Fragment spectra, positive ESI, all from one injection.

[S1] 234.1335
strong (>30%): 217.1066 [C10H17O5+ loss of NH3] 173.0806 [C8H13O4+ loss of C2H7NO] 155.0700 [C8H11O3+ loss of C2H9NO2]
medium (5-30%): 218.1104 199.0965 [C10H15O4+ loss of H2O + NH3] 189.0210 111.0438 [C6H7O2+ loss of C4H13NO3] 101.0595 [C5H9O2+ loss of C5H11NO3] 100.1117
weak (<5%): 207.0317 175.9767 163.0046 99.9604 89.0596 83.0488
Best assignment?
Ion formula C10H20NO5+; adduct and structure open. Observed at 497 s.

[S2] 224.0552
strong (>30%): 149.0231 [C8H5O3+ loss of C2H5NO2]
medium (5-30%): 224.0551 [C10H10NO5+ (precursor)] 177.0544 150.0266 141.9584 137.9641 113.9636 97.9686 73.0647
weak (<5%): 208.0607 182.9619 179.0333 159.9458 153.0543 141.9350 138.9717 126.0185 [C5H4NO3+ loss of C5H6O2] 69.0335 [C4H5O+ loss of C6H5NO4]
What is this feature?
Ion formula C10H10NO5+; adduct and structure open. Observed at 498 s.

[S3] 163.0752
strong (>30%): 163.0749 [C10H11O2+ (precursor)] 145.0645 [C10H9O+ loss of H2O] 105.0334 [C7H5O+ loss of C3H6O] 89.0596 57.0701 55.0545 [C4H7+ loss of C6H4O2]
medium (5-30%): 140.9725 121.9575 121.0651 [C8H9O+ loss of C2H2O] 117.0700 [C9H9+ loss of CH2O2] 107.0701 84.9593 83.0853
weak (<5%): 82.0134 75.0258 73.0646 73.0284 [C3H5O2+ loss of C7H6] 59.0491 [C3H7O+ loss of C7H4O]
What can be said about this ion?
Ion formula C10H11O2+; adduct and structure open. Observed at 499 s.

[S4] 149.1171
strong (>30%): 121.0283 73.0647 [C4H9O+ loss of C3H8O2] 59.0493 [C3H7O+ loss of C4H10O2]
medium (5-30%): 132.0033 130.9661 122.0191 105.0331 104.0084 96.0327 89.9395
weak (<5%): 113.9639 105.0385 93.0333 87.0439 [C4H7O2+ loss of C3H10O] 87.0275 74.0678 65.0386
Which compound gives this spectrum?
Ion C7H17O3+, likely [M+H]+ of C7H16O3; structure open. Class: Organooxygen compounds. Observed at 504 s.
Ranked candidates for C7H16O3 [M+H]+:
- 1-(1-methoxypropan-2-yloxy)propan-2-ol, COCC(C)OCC(C)O, p=8%
- 2-(2-methoxypropoxy)propan-1-ol, COC(C)COC(C)CO, p=3%
- 1-(2-methoxypropoxy)propan-2-ol, COC(C)COCC(C)O, p=3%
- not listed, p=86%

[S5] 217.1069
strong (>30%): 217.1062 [C10H17O5+ (precursor)] 173.0807 [C8H13O4+ loss of C2H4O] 155.0701 [C8H11O3+ loss of C2H6O2] 111.0439 [C6H7O2+ loss of C4H10O3]
medium (5-30%): 199.0956 [C10H15O4+ loss of H2O] 174.0835 156.0732 101.0597 [C5H9O2+ loss of C5H8O3] 83.0489 [C5H7O+ loss of C5H10O4] 69.0698 [C5H9+ loss of C5H8O5]
weak (<5%): 157.9657 129.0546 128.9506 127.0749 [C7H11O2+ loss of C3H6O3] 111.1164 [C8H15+ loss of C2H2O5] 96.9607 89.0593 [C4H9O2+ loss of C6H8O3] 55.0542 [C4H7+ loss of C6H10O5]
Which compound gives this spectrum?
Ion formula C10H17O5+; adduct and structure open. Observed at 505 s.

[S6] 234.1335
strong (>30%): 217.1070 [C10H17O5+ loss of NH3] 173.0807 [C8H13O4+ loss of C2H7NO] 155.0700 [C8H11O3+ loss of C2H9NO2]
medium (5-30%): 218.1102 199.0962 [C10H15O4+ loss of H2O + NH3] 189.0211 111.0440 [C6H7O2+ loss of C4H13NO3] 101.0596 [C5H9O2+ loss of C5H11NO3] 83.0490 [C5H7O+ loss of C5H13NO4]
weak (<5%): 207.0327 175.9770 174.0849 163.9770 163.0052 144.9951 117.9711 116.9630 100.1121
Best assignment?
Ion formula C10H20NO5+; adduct and structure open. Observed at 508 s.

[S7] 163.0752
strong (>30%): 163.0749 [C10H11O2+ (precursor)] 105.0333 [C7H5O+ loss of C3H6O] 89.0595 84.9598 57.0701
medium (5-30%): 145.0644 [C10H9O+ loss of H2O] 121.9574 121.0646 [C8H9O+ loss of C2H2O] 117.0693 [C9H9+ loss of CH2O2] 83.0854 82.0137 75.0258 73.0647 73.0282 [C3H5O2+ loss of C7H6] 55.0543 [C4H7+ loss of C6H4O2]
weak (<5%): 131.0494 84.9640 56.9648
Which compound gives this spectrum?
Ion formula C10H11O2+; adduct and structure open. Observed at 510 s.

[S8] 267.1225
strong (>30%): 249.1120 [C14H17O4+ loss of H2O]
medium (5-30%): 231.1016 [C14H15O3+ loss of 2 H2O] 204.0784 195.1019 [C11H15O3+ loss of C3H4O2] 189.0910 [C12H13O2+ loss of C2H6O3] 187.0753 [C12H11O2+ loss of C2H8O3] 161.0965 [C11H13O+ loss of C3H6O4] 159.0804 [C11H11O+ loss of C3H8O4] 131.0855 [C10H11+ loss of C4H8O5] 98.9838
weak (<5%): 250.1144 221.1183 219.1011 216.0793 177.0905 [C11H13O2+ loss of C3H6O3] 173.0942 129.0696 99.0438
Identity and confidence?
Ion C14H19O5+, likely [M+H]+ of C14H18O5; structure open. Observed at 513 s.

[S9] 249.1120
strong (>30%): 249.1117 [C14H17O4+ (precursor)] 161.0959 [C11H13O+ loss of C3H4O3]
medium (5-30%): 204.0784 189.0906 [C12H13O2+ loss of C2H4O2] 187.0750 [C12H11O2+ loss of C2H6O2] 176.1188 160.1241 159.0802 [C11H11O+ loss of C3H6O3] 118.0776 [C9H10+•]
weak (<5%): 231.1012 [C14H15O3+ loss of H2O] 208.9439 162.0992 150.0678 133.1007 133.0645 131.0854
Annotation?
Ion formula C14H17O4+; adduct and structure open. Observed at 513 s.

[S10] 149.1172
strong (>30%): 121.0283 73.0647 [C4H9O+ loss of C3H8O2] 59.0493 [C3H7O+ loss of C4H10O2]
medium (5-30%): 132.0033 130.9662 122.0189 105.0324 104.0084 96.0330 93.0332 87.0277
weak (<5%): 145.0168 105.0386 89.9397 87.0439 [C4H7O2+ loss of C3H10O] 82.0173 74.0680 65.0388
What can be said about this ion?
Ion C7H17O3+, likely [M+H]+ of C7H16O3; structure open. Class: Organooxygen compounds. Observed at 517 s.
Ranked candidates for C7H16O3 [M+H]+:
- 1-(1-methoxypropan-2-yloxy)propan-2-ol, COCC(C)OCC(C)O, p=8%
- 2-(2-methoxypropoxy)propan-1-ol, COC(C)COC(C)CO, p=3%
- 1-(2-methoxypropoxy)propan-2-ol, COC(C)COCC(C)O, p=3%
- not listed, p=86%

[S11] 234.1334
strong (>30%): 217.1067 [C10H17O5+ loss of NH3] 173.0805 [C8H13O4+ loss of C2H7NO] 155.0699 [C8H11O3+ loss of C2H9NO2]
medium (5-30%): 218.1097 199.0967 [C10H15O4+ loss of H2O + NH3] 189.0208 111.0438 [C6H7O2+ loss of C4H13NO3] 101.0593 [C5H9O2+ loss of C5H11NO3] 100.1120 83.0489 [C5H7O+ loss of C5H13NO4]
weak (<5%): 207.0314 175.9773 131.9500 125.0952 72.9370
What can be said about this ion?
Ion formula C10H20NO5+; adduct and structure open. Observed at 519 s.

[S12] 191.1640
strong (>30%): 105.9629 59.0493 [C3H7O+ loss of C7H16O2]
medium (5-30%): 150.0264 149.9525 149.9308 149.0228 108.9038 101.0596 [C5H9O2+ loss of C5H14O] 57.0700 [C4H9+ loss of C6H14O3]
weak (<5%): 174.0551 137.9641 125.9639 110.0088 103.9563 73.0647
Best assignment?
Ion C10H23O3+, likely [M+H]+ of C10H22O3; structure open. Class: Organooxygen compounds. Observed at 523 s.
Ranked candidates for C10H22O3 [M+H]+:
- 1-(1-butoxypropan-2-yloxy)propan-2-ol, CCCCOCC(C)OCC(C)O, p=20%
- 2-(2-butoxypropoxy)propan-1-ol, CCCCOC(C)COC(C)CO, p=4%
- not listed, p=76%

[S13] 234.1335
strong (>30%): 217.1067 [C10H17O5+ loss of NH3] 173.0807 [C8H13O4+ loss of C2H7NO] 155.0700 [C8H11O3+ loss of C2H9NO2]
medium (5-30%): 218.1108 207.0314 199.0966 [C10H15O4+ loss of H2O + NH3] 189.0212 111.0438 [C6H7O2+ loss of C4H13NO3] 100.1119 83.0488 [C5H7O+ loss of C5H13NO4]
weak (<5%): 179.1061 163.0051 117.9711 101.0597 99.9606 95.0854
What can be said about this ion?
Ion formula C10H20NO5+; adduct and structure open. Observed at 530 s.

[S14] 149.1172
strong (>30%): 121.0282 73.0647 [C4H9O+ loss of C3H8O2] 59.0493 [C3H7O+ loss of C4H10O2]
medium (5-30%): 132.0033 130.9660 122.0191 105.0395 105.0330 104.0087 96.0330 89.9397
weak (<5%): 145.0165 121.0645 93.0332 87.0438 [C4H7O2+ loss of C3H10O] 87.0275 74.0678 65.0385 [C5H5+ loss of C2H12O3]
Best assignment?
Ion C7H17O3+, likely [M+H]+ of C7H16O3; structure open. Class: Organooxygen compounds. Observed at 532 s.
Ranked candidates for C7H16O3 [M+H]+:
- 1-(1-methoxypropan-2-yloxy)propan-2-ol, COCC(C)OCC(C)O, p=8%
- 2-(2-methoxypropoxy)propan-1-ol, COC(C)COC(C)CO, p=3%
- 1-(2-methoxypropoxy)propan-2-ol, COC(C)COCC(C)O, p=3%
- not listed, p=86%

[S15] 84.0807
strong (>30%): 84.0805 [C5H10N+ (precursor)]
medium (5-30%): 67.0543 [C5H7+ loss of NH3] 56.0496 [C3H6N+ loss of C2H4]
Identity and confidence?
Ion formula C5H10N+; adduct and structure open. Observed at 532 s.

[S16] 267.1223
strong (>30%): 249.1118 [C14H17O4+ loss of H2O]
medium (5-30%): 250.1158 231.1024 [C14H15O3+ loss of 2 H2O] 219.1017 [C13H15O3+ loss of CH4O2] 209.1167 [C12H17O3+ loss of C2H2O2] 204.0778 195.1023 [C11H15O3+ loss of C3H4O2] 189.0907 [C12H13O2+ loss of C2H6O3] 187.0754 [C12H11O2+ loss of C2H8O3] 177.0909 [C11H13O2+ loss of C3H6O3] 161.0963 [C11H13O+ loss of C3H6O4] 159.0807 [C11H11O+ loss of C3H8O4] 131.0855 [C10H11+ loss of C4H8O5] 98.9841
weak (<5%): 221.1174 191.1066 171.0805 157.0649
Which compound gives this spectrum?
Ion C14H19O5+, likely [M+H]+ of C14H18O5; structure open. Observed at 533 s.

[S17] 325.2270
strong (>30%): 233.1643 [C14H21N2O+ loss of C7H8] 91.0541 [C7H7+ benzyl/tropylium] 86.0963 [C5H12N+]
medium (5-30%): 181.0495 149.0228 84.0806 [C5H10N+]
weak (<5%): 325.2306 [C21H29N2O+ (precursor)] 164.9937 145.8448 59.0491
What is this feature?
Best structure, with high confidence: Denatonium, CC[N+](CC)(CC(=O)Nc1c(C)cccc1C)Cc1ccccc1 (C21H29N2O, [M]+). Class: Carboxylic acids and derivatives. Observed at 536 s.
Ranked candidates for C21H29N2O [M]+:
- Denatonium, CC[N+](CC)(CC(=O)Nc1c(C)cccc1C)Cc1ccccc1, p=90%
- not listed, p=10%

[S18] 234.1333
strong (>30%): 217.1070 [C10H17O5+ loss of NH3] 173.0807 [C8H13O4+ loss of C2H7NO] 155.0702 [C8H11O3+ loss of C2H9NO2]
medium (5-30%): 218.1107 199.0968 [C10H15O4+ loss of H2O + NH3] 189.0209 111.0440 [C6H7O2+ loss of C4H13NO3] 100.1119 83.0490 [C5H7O+ loss of C5H13NO4]
weak (<5%): 207.0316 101.0597 99.9605
What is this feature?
Ion formula C10H20NO5+; adduct and structure open. Observed at 541 s.

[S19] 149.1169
strong (>30%): 121.0283 73.0647 [C4H9O+ loss of C3H8O2] 59.0493 [C3H7O+ loss of C4H10O2]
medium (5-30%): 132.0033 105.0396 105.0322 96.0331 87.0278
weak (<5%): 145.0169 130.9665 104.0085 93.0333 89.9398 82.0172 74.0679 65.0385
Annotation?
Ion C7H17O3+, likely [M+H]+ of C7H16O3; structure open. Class: Organooxygen compounds. Observed at 543 s.
Ranked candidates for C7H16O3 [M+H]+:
- 1-(1-methoxypropan-2-yloxy)propan-2-ol, COCC(C)OCC(C)O, p=8%
- 2-(2-methoxypropoxy)propan-1-ol, COC(C)COC(C)CO, p=3%
- 1-(2-methoxypropoxy)propan-2-ol, COC(C)COCC(C)O, p=3%
- not listed, p=86%

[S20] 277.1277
strong (>30%): 157.0492 [C7H9O4+ loss of C5H12O3]
medium (5-30%): 213.9223 195.9120 158.0526 139.0020 133.0491 [C5H9O4+ loss of C7H12O3] 129.0179 [C5H5O4+ loss of C7H16O3] 115.0386 [C5H7O3+ loss of C7H14O4]
weak (<5%): 111.0073 [C5H3O3+ loss of C7H18O4] 105.0182 [C3H5O4+ loss of C9H16O3]
What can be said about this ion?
C12H20O7, seen as [M+H]+. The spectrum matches Triethyl citrate, CCOC(=O)CC(O)(CC(=O)OCC)C(=O)OCC (MSI level 2). Belongs to Organic acids and derivatives / Carboxylic acids and derivatives. Observed at 543 s.

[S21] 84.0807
strong (>30%): 84.0805 [C5H10N+ (precursor)] 56.0496 [C3H6N+ loss of C2H4]
medium (5-30%): 61.0502 55.0544 [C4H7+ loss of CH3N]
Which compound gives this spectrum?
Ion C5H10N+, likely [M+H]+ of C5H9N; structure open. Observed at 543 s.
Ranked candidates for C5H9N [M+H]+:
- Pentanenitrile, CCCCC#N, p=37%
- 2-methyl-1-azabicyclo[1.1.1]pentane, CC1C2CN1C2, p=14%
- 1-cyclopropylaziridine, C1CC1N1CC1, p=10%
- not listed, p=39%

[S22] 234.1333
strong (>30%): 217.1067 [C10H17O5+ loss of NH3] 173.0807 [C8H13O4+ loss of C2H7NO] 155.0702 [C8H11O3+ loss of C2H9NO2]
medium (5-30%): 199.0965 [C10H15O4+ loss of H2O + NH3] 189.0209 111.0439 [C6H7O2+ loss of C4H13NO3] 101.0596 [C5H9O2+ loss of C5H11NO3] 100.1118 83.0488 [C5H7O+ loss of C5H13NO4]
weak (<5%): 218.1101 193.1316 174.0837 163.0049
Identity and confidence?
Ion formula C10H20NO5+; adduct and structure open. Observed at 552 s.

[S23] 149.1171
strong (>30%): 121.0282 73.0647 [C4H9O+ loss of C3H8O2] 59.0493 [C3H7O+ loss of C4H10O2]
medium (5-30%): 132.0036 105.0385 105.0322 96.0331
weak (<5%): 145.0168 131.0490 130.9662 122.0187 104.0084 93.0334 87.0277 74.0678 65.0385
What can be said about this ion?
Ion C7H17O3+, likely [M+H]+ of C7H16O3; structure open. Class: Organooxygen compounds. Observed at 556 s.
Ranked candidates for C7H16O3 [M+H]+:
- 1-(1-methoxypropan-2-yloxy)propan-2-ol, COCC(C)OCC(C)O, p=8%
- 2-(2-methoxypropoxy)propan-1-ol, COC(C)COC(C)CO, p=3%
- 1-(2-methoxypropoxy)propan-2-ol, COC(C)COCC(C)O, p=3%
- not listed, p=86%

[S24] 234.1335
strong (>30%): 217.1070 [C10H17O5+ loss of NH3] 173.0806 [C8H13O4+ loss of C2H7NO] 155.0701 [C8H11O3+ loss of C2H9NO2]
medium (5-30%): 218.1112 199.0964 [C10H15O4+ loss of H2O + NH3] 189.0210 174.0841 111.0438 [C6H7O2+ loss of C4H13NO3] 101.0597 [C5H9O2+ loss of C5H11NO3] 100.1123 83.0490 [C5H7O+ loss of C5H13NO4]
weak (<5%): 215.1275 207.0313 89.0592
Identity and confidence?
Ion formula C10H20NO5+; adduct and structure open. Observed at 563 s.

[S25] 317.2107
strong (>30%): 107.0490 [C7H7O+]
medium (5-30%): 317.2093 [C20H29O3+ (precursor)] 299.2018 [C20H27O2+ loss of H2O] 271.2059 [C19H27O+ loss of CH2O2] 253.1949 [C19H25+ loss of CH2O2 + H2O] 249.8007 240.7918 215.1425 [C15H19O+ loss of C5H10O2] 213.1639 [C16H21+ loss of C4H8O3] 197.1332 [C15H17+ loss of C5H12O3] 187.1131 147.0803 [C10H11O+ loss of C10H18O2] 133.0650 [C9H9O+ loss of C11H20O2] 129.0029 119.0857 [C9H11+ loss of C11H18O3] 95.0854 [C7H11+] 66.9421
Which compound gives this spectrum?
Ion formula C20H29O3+; adduct and structure open. Observed at 568 s.

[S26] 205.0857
strong (>30%): 149.0230 [C8H5O3+ loss of C4H8]
medium (5-30%): 171.1015 163.9397 145.9295 125.0955 96.9607 57.0699 [C4H9+ loss of C8H4O3]
weak (<5%): 193.9095 151.9275 150.0256 128.9505 117.9342 105.9345 97.1008 87.0438 81.0696 73.9446 55.9344
Which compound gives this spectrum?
Ion formula C12H13O3+; adduct and structure open. Observed at 570 s.
Ranked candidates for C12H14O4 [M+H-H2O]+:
- Diethyl phthalate, CCOC(=O)c1ccccc1C(=O)OCC, p=29%
- Monobutyl phthalate, CCCCOC(=O)c1ccccc1C(=O)O, p=8%
- not listed, p=63%

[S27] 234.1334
strong (>30%): 217.1068 [C10H17O5+ loss of NH3] 173.0807 [C8H13O4+ loss of C2H7NO] 155.0700 [C8H11O3+ loss of C2H9NO2]
medium (5-30%): 218.1112 199.0968 [C10H15O4+ loss of H2O + NH3] 191.0707 111.0440 [C6H7O2+ loss of C4H13NO3] 101.0597 [C5H9O2+ loss of C5H11NO3] 100.1120 83.0490 [C5H7O+ loss of C5H13NO4]
weak (<5%): 189.0209
What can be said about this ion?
Ion formula C10H20NO5+; adduct and structure open. Observed at 574 s.

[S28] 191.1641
strong (>30%): 59.0494 [C3H7O+ loss of C7H16O2]
medium (5-30%): 150.0263 149.9529 149.9309 149.0232 108.9042 105.9629 105.9538 101.0597 [C5H9O2+ loss of C5H14O] 57.0702 [C4H9+ loss of C6H14O3]
weak (<5%): 145.1015 137.9639 123.9645 119.0491 110.0087 73.0646
What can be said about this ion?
Ion C10H23O3+, likely [M+H]+ of C10H22O3; structure open. Class: Organooxygen compounds. Observed at 575 s.
Ranked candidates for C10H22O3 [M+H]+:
- 1-(1-butoxypropan-2-yloxy)propan-2-ol, CCCCOCC(C)OCC(C)O, p=20%
- 2-(2-butoxypropoxy)propan-1-ol, CCCCOC(C)COC(C)CO, p=4%
- not listed, p=76%

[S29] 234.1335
strong (>30%): 217.1069 [C10H17O5+ loss of NH3] 173.0807 [C8H13O4+ loss of C2H7NO] 155.0702 [C8H11O3+ loss of C2H9NO2]
medium (5-30%): 218.1104 199.0961 [C10H15O4+ loss of H2O + NH3] 111.0439 [C6H7O2+ loss of C4H13NO3] 101.0594 [C5H9O2+ loss of C5H11NO3] 100.1118
weak (<5%): 217.1278 189.0210 174.0843 161.9768 133.1409 83.0489
Identity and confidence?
Ion formula C10H20NO5+; adduct and structure open. Observed at 585 s.

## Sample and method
Listed for the study as a whole: Aspergillaceae sp., Meruliaceae sp.
Mass spectrometer: Q Exactive Plus
Material: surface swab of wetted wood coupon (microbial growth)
Method: reverse phase LC-MS/MS, Q Exactive Plus
Extract: ethanol swab extract
Dataset: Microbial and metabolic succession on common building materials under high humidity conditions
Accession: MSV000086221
